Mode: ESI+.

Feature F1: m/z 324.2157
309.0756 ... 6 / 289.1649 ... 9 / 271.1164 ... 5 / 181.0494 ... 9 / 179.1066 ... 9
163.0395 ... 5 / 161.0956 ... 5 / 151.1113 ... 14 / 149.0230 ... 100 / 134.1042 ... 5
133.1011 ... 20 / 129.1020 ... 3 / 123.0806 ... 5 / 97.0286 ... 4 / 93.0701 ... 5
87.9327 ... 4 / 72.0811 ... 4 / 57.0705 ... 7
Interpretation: Fragment formulas: 181.0494 C9H9O4+, 179.1066 C11H15O2+, 151.1113 C10H15O+, 149.0230 C8H5O3+, 133.1011 C10H13+, 57.0705 C4H9+. Composition C18H30NO4+; not identified further. Confidence 0.96. Retention time: 7.6 min.

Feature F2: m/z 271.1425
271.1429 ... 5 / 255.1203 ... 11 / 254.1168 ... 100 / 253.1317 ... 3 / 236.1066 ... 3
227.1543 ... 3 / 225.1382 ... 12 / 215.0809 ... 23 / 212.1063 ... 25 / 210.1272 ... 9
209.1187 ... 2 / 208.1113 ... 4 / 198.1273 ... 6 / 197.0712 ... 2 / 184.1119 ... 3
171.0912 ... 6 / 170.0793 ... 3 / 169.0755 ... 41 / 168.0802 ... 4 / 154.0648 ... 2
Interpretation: Fragment formulas: 254.1168 C16H16NO2+, 169.0755 C11H9N2+. Ion C16H19N2O2+, likely [M+H]+ of C16H18N2O2; structure open. Confidence 0.88. Retention time: 7.6 min.
Structure candidates for C16H18N2O2 [M+H]+, most likely first: clavicipitic acid, CC(C)=CC1NC(C(=O)O)Cc2c[nH]c3cccc1c23: 24%; CC1=CCc2cccc3[nH]cc(c23)CC(C(=O)O)NC1: 5%; CC(C)=CCc1cccc2c(CC(=N)C(=O)O)c[nH]c12 (in silico): 5%; C=C(C)C=Cc1cccc2[nH]cc(CC(N)C(=O)O)c12: 4%; none of these: 62%

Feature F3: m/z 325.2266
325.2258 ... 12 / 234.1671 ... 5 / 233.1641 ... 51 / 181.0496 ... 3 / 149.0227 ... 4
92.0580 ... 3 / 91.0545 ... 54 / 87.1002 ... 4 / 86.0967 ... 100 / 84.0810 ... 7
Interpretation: The precursor loses C7H8 (toluene) to 233.1641. Diagnostic: 91.0545 benzyl/tropylium. [M]+, C21H29N2O, CC[N+](CC)(CC(=O)Nc1c(C)cccc1C)Cc1ccccc1, Denatonium [level 2] Stereochemistry is not determined. Retention time: 7.7 min.

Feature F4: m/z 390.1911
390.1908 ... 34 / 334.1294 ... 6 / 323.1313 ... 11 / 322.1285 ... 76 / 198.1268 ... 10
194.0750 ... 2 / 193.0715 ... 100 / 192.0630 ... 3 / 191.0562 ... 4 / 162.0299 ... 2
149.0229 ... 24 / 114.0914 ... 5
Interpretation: Main product ions: 322.1285 C17H16N5O2+, 198.1268 C14H16N+, 193.0715 C8H9N4O2+. Level 2: Roquefortine C | C22H23N5O2 | [M+H]+ | C=CC(C)(C)C12CC3C(O)=NC(=Cc4cnc[nH]4)C(=O)N3C1Nc1ccccc12 Isomers are not excluded. Retention time: 7.7 min.

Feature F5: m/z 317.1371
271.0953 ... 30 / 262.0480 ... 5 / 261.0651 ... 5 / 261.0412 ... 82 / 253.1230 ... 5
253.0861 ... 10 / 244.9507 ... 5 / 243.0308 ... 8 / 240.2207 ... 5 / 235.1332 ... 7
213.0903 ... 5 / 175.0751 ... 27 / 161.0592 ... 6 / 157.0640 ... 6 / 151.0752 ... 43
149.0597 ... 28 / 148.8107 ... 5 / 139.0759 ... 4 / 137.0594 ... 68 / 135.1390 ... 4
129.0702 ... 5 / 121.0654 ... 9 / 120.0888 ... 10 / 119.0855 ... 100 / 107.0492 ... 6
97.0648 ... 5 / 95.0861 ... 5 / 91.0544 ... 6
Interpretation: Ion C18H21O5+, likely [M+H]+ of C18H20O5; structure open. Confidence 0.92. Retention time: 7.7 min.

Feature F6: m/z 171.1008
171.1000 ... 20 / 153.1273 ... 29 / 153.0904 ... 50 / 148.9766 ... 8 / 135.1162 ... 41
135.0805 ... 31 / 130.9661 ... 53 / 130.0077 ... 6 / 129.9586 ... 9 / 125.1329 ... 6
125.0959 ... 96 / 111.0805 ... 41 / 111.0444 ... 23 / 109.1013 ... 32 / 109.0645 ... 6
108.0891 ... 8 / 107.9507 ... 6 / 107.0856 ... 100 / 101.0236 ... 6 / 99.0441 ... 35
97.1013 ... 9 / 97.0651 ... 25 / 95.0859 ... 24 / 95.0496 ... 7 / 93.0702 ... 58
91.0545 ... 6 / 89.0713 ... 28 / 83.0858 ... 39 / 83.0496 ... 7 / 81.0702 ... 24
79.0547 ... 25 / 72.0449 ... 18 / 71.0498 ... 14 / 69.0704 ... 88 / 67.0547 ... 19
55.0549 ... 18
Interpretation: Fragment formulas: 125.0959 C8H13O+, 107.0856 C8H11+, 93.0702 C7H9+, 69.0704 C5H9+. Composition C9H15O3+; not identified further. Confidence 1.00. Retention time: 7.7 min.

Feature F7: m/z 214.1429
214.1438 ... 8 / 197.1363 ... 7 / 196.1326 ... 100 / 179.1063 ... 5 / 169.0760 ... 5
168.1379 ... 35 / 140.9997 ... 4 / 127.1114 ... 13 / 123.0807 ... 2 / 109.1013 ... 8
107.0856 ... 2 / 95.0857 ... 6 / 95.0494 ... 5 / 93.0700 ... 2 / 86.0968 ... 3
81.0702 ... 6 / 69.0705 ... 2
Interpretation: Assigned ions: 196.1326 C11H18NO2+, 168.1379 C10H18NO+, 127.1114 C8H15O+. Composition C11H20NO3+; not identified further. Confidence 1.00. Retention time: 7.7 min.

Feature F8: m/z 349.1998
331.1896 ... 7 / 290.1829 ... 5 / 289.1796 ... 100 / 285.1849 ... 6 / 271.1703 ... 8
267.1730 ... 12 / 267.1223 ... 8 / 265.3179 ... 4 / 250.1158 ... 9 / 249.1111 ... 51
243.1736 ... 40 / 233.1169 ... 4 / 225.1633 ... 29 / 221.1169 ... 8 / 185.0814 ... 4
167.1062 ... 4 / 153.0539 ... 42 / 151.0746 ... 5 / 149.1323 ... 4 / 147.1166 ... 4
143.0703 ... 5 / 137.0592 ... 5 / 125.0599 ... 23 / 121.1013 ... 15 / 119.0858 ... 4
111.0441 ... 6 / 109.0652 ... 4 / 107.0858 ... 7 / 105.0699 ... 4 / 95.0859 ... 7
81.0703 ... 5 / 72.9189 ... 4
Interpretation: Peaks explained: 289.1796 C18H25O3+, 249.1111 C14H17O4+, 243.1736 C17H23O+, 153.0539 C8H9O3+. Composition C20H29O5+; not identified further. Confidence 1.00. Retention time: 7.8 min.

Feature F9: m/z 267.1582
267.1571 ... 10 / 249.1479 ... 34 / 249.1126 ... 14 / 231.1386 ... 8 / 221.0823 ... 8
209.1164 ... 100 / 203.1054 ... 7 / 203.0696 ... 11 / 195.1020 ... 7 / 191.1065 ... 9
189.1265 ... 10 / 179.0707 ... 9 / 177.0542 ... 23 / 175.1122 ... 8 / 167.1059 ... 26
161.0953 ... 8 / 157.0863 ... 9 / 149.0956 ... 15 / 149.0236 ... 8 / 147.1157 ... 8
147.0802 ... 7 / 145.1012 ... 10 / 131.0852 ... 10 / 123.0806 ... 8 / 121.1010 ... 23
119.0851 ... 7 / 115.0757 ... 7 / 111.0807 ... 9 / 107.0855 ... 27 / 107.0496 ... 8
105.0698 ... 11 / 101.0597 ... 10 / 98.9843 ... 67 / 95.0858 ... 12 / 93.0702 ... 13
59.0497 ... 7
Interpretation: Fragments: 249.1479 C15H21O3+, 209.1164 C12H17O3+, 167.1059 C10H15O2+, 149.0956 C10H13O+, 121.1010 C9H13+, 107.0855 C8H11+. Composition C15H23O4+; not identified further. Confidence 1.00. Retention time: 7.8 min.

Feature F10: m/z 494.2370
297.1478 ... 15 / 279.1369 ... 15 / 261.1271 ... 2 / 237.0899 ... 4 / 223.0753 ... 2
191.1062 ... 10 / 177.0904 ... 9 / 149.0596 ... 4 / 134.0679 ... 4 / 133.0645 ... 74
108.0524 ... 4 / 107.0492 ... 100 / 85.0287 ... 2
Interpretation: C25H32O9, seen as [M+NH4]+. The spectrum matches 1,7-bis(4-hydroxyphenyl)-5-[(2R,3R,4S,5S,6R)-3,4,5-trihydroxy-6-(hydroxymethyl)oxan-2-yl]oxyheptan-3-one, O=C(CCc1ccc(O)cc1)CC(CCc1ccc(O)cc1)OC1OC(CO)C(O)C(O)C1O (MSI level 2). Stereochemistry is not determined. Retention time: 7.8 min.

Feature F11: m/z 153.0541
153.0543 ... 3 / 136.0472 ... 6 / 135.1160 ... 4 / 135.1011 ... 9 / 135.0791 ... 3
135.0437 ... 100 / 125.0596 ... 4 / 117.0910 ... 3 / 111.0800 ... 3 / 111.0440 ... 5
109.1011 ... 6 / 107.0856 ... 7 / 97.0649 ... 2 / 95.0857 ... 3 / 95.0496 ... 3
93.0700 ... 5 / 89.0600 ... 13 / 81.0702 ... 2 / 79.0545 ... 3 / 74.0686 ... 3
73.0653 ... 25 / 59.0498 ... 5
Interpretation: Peaks explained: 135.0437 C8H7O2+, 125.0596 C7H9O2+, 111.0440 C6H7O2+. Composition C8H9O3+; not identified further. Confidence 1.00. Retention time: 7.8 min.

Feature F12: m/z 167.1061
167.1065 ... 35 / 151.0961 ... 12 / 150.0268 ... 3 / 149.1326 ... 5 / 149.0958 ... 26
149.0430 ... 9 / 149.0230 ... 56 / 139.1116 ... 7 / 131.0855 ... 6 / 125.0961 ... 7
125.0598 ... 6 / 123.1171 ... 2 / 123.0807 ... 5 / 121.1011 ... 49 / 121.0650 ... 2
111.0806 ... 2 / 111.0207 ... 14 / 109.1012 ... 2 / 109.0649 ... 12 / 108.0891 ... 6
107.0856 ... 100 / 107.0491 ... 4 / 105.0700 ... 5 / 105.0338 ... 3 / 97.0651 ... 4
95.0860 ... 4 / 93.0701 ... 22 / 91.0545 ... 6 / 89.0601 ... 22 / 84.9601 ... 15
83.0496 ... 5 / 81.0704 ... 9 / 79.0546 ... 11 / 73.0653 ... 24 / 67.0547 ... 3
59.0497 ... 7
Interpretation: Assigned ions: 149.0958 C10H13O+, 121.1011 C9H13+, 109.0649 C7H9O+, 107.0856 C8H11+, 93.0701 C7H9+, 73.0653 C4H9O+. Composition C10H15O2+; not identified further. Confidence 1.00. Retention time: 7.9 min.

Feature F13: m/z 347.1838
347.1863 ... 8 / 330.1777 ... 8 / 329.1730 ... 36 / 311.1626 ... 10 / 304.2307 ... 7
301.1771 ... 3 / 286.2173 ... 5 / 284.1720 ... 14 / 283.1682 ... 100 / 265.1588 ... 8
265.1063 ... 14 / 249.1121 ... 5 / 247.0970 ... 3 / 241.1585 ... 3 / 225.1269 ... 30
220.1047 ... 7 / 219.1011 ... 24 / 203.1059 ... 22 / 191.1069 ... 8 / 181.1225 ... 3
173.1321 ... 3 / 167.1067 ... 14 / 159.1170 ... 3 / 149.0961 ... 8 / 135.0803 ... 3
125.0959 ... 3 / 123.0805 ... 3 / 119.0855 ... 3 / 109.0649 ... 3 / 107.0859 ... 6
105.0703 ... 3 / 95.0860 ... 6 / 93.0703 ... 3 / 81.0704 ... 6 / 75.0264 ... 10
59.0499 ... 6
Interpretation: Main product ions: 283.1682 C19H23O2+, 225.1269 C16H17O+. Composition C20H27O5+; not identified further. Confidence 1.00. Retention time: 7.9 min.
Structure candidates for C20H26O5 [M+H]+, most likely first: CC(CO)c1ccc2c(c1)C(=O)CC1C(C)(C(=O)O)CCC(O)C21C: 11%; CC(O)(CO)c1ccc2c(c1)C(=O)CC1C(C)(C(=O)O)CCCC21C: 4%; none of these: 85%

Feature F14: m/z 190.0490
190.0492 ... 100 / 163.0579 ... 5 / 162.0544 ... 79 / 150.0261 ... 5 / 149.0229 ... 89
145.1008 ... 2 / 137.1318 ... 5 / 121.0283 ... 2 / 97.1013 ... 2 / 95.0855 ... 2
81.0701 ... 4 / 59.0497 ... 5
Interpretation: Fragments: 162.0544 C9H8NO2+, 149.0229 C8H5O3+. Composition C10H8NO3+; not identified further. Confidence 0.99. Retention time: 7.9 min.

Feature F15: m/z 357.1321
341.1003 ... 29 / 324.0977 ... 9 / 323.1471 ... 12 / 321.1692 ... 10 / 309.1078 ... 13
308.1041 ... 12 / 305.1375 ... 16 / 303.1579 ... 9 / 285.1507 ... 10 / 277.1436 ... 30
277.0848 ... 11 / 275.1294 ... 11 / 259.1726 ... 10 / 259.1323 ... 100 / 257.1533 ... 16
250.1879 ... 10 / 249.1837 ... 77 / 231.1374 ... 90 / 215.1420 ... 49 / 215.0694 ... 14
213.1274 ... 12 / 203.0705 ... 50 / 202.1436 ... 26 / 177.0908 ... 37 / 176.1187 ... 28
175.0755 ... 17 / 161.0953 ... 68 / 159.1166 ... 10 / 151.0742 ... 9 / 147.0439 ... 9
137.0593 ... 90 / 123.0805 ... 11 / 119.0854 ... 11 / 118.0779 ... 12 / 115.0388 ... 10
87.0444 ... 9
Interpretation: Peaks explained: 341.1003 C19H17O6+, 259.1323 C16H19O3+, 203.0705 C12H11O3+, 177.0908 C11H13O2+, 161.0953 C11H13O+, 137.0593 C8H9O2+. Tentative composition C20H21O6+. Confidence 0.84. Retention time: 7.9 min.

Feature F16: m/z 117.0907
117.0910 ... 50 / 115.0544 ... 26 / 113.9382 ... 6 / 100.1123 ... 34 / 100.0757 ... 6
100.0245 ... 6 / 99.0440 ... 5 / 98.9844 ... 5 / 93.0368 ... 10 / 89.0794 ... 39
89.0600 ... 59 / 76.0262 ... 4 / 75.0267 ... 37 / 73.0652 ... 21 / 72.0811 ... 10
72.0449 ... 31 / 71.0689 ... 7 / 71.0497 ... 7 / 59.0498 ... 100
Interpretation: Main product ions: 89.0600 C4H9O2+, 73.0652 C4H9O+, 71.0497 C4H7O+, 59.0498 C3H7O+. Composition C6H13O2+; not identified further. Confidence 0.96. Retention time: 7.9 min.

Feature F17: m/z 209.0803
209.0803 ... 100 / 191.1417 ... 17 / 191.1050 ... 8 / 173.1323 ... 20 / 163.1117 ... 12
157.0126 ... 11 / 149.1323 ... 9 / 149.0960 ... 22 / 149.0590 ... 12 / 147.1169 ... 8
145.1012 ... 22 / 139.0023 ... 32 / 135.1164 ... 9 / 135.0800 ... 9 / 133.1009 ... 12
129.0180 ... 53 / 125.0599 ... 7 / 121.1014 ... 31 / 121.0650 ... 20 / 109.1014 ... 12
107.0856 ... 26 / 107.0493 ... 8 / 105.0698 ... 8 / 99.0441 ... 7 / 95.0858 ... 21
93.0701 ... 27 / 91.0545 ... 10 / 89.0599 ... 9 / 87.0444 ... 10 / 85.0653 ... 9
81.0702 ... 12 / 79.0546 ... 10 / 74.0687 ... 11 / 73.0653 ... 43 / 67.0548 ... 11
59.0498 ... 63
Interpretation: Peaks explained: 129.0180 C5H5O4+, 121.1014 C9H13+, 73.0653 C4H9O+, 59.0498 C3H7O+. Composition C11H13O4+; not identified further. Confidence 1.00. Retention time: 7.9 min.

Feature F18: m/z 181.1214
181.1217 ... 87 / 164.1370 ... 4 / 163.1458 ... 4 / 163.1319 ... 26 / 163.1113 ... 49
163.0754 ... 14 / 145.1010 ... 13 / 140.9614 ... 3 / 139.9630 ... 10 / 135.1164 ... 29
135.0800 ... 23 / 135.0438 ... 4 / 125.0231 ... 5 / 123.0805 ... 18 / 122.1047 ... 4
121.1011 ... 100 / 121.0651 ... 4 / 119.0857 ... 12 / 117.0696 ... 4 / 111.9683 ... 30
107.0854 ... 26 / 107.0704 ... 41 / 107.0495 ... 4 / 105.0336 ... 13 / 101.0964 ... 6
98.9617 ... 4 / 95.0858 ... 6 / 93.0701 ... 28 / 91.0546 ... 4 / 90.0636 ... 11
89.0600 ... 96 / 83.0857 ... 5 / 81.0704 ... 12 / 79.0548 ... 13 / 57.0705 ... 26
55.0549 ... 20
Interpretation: Fragment formulas: 163.1113 C11H15O+, 135.1164 C10H15+, 121.1011 C9H13+. Composition C11H17O2+; not identified further. Confidence 1.00. Retention time: 7.9 min.

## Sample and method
The study covers: Bacteria, Fungi
Instrument: Q Exactive Plus
Setting: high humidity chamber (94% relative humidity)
Material: building material coupon swab
Study: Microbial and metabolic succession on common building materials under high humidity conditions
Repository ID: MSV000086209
